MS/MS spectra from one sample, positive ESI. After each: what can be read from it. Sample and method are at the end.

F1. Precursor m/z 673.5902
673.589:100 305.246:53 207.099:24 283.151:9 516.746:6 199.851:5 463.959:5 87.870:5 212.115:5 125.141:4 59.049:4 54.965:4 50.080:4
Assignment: [M+Na]+ of CE 18:1, C45H78O2. This ion alone may not settle the call. Confidence 0.93.
Peaks: 59.049 C3H7O+ | 305.246 C18H34NaO2+ | 673.589 precursor

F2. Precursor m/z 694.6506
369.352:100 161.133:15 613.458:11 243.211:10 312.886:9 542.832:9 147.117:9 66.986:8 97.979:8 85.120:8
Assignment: Level 3: CE 20:2 | C47H80O2 | [M+NH4]+.
Peaks: 147.117 C11H15+ | 161.133 C12H17+ | 243.211 C18H27+ | 369.352 C27H45+

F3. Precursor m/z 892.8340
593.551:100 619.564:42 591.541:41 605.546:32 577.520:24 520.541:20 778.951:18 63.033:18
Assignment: Lipid: TG 53:1 (C56H106O6, [M+NH4]+). Only the total of carbons and double bonds is known.
Peaks: 577.520 C37H69O4+ | 593.551 C38H73O4+

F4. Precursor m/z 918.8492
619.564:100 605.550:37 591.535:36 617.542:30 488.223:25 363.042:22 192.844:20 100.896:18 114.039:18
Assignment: Tentative composition C58H112NO6+.
Peaks: 591.535 C38H71O4+ | 605.550 C39H73O4+ | 619.564 C40H75O4+

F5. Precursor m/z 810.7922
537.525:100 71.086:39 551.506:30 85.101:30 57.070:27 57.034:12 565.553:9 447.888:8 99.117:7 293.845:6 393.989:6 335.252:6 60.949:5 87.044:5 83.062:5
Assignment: Level 3: C51H100O5 | [M+NH4]+ | TG O-48:0 or isomer.
Peaks: 71.086 C5H11+ | 85.101 C6H13+ | 99.117 C7H15+ | 537.525 C35H69O3+

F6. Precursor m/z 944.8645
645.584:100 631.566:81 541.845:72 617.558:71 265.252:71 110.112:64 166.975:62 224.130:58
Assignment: Ion formula C60H114NO6+; adduct and structure open. Confidence 0.99.
Peaks: 265.252 C18H33O+ | 631.566 C41H75O4+ | 645.584 C42H77O4+

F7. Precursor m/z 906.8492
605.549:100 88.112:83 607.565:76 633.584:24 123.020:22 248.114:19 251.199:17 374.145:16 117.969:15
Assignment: Ion formula C57H112NO6+; adduct and structure open. Confidence 1.00.
Peaks: 248.114 C10H18NO6+ | 605.549 C39H73O4+ | 607.565 C39H75O4+ | 633.584 C41H77O4+

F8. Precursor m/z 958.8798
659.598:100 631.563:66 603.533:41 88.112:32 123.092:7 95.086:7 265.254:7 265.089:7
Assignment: Ion formula C61H116NO6+; adduct and structure open. Class: Glycerolipids. Confidence 1.00.
Peaks: 95.086 C7H11+ | 659.598 C43H79O4+

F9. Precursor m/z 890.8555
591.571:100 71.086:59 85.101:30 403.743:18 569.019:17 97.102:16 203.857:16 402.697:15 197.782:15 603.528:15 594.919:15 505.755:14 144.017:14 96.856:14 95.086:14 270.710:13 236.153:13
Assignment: Tentative composition C57H112NO5+.
Peaks: 71.086 C5H11+ | 85.101 C6H13+ | 95.086 C7H11+ | 97.102 C7H13+ | 591.571 C39H75O3+

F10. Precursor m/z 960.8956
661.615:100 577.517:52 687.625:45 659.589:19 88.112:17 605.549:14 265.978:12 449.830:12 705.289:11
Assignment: Ion formula C61H118NO6+; adduct and structure open. Confidence 1.00.
Peaks: 577.517 C37H69O4+ | 605.549 C39H73O4+ | 661.615 C43H81O4+

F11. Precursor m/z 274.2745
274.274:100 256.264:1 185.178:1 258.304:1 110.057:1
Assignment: Ion formula C16H36NO2+; adduct and structure open. Confidence 0.91.
Peaks: 256.264 C16H34NO+ (H2O lost) | 274.274 precursor

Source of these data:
Species: Homo sapiens
Mass spectrometer: Thermo Q Exactive Orbitrap
Preparation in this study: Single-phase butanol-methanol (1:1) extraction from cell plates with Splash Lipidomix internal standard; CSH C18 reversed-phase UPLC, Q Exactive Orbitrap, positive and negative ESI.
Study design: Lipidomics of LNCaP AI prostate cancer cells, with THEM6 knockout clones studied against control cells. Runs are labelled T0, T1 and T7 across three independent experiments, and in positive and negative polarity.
Sample metadata: method: positive polarity, reversed-phase C18; strain: LNCaP AI; extract: butanol-methanol (1:1); material: LNCaP AI cells
Title: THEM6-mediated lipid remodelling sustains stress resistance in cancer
